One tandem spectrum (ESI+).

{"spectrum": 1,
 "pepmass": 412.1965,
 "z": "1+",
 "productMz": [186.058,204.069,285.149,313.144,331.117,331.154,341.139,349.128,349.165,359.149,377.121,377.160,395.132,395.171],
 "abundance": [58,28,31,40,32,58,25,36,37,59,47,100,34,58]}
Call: Likely formula C20H26O8 ([M+NH4]+, ion C20H30NO8+). (p = 0.96). Eluted at 310 s.
Assigned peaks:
- 285.149 C18H21O3+
- 313.144 C19H21O4+ loss of CH9NO4
- 331.117 C18H19O6+ loss of C2H11NO2
- 331.154 C19H23O5+ loss of CH7NO3
- 341.139 C20H21O5+ loss of H9NO3
- 349.128 C18H21O7+ loss of C2H9NO
- 349.165 C19H25O6+ loss of CH5NO2
- 359.149 C20H23O6+ loss of 2 H2O + NH3
- 377.160 C20H25O7+ loss of H2O + NH3
- 395.171 C20H27O8+ loss of NH3

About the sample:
Instrument: Q Exactive
Study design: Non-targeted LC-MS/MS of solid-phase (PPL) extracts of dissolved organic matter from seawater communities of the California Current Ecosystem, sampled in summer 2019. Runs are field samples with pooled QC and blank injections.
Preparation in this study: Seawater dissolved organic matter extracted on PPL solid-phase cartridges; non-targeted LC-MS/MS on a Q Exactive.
Run type: pooled QC
Dataset: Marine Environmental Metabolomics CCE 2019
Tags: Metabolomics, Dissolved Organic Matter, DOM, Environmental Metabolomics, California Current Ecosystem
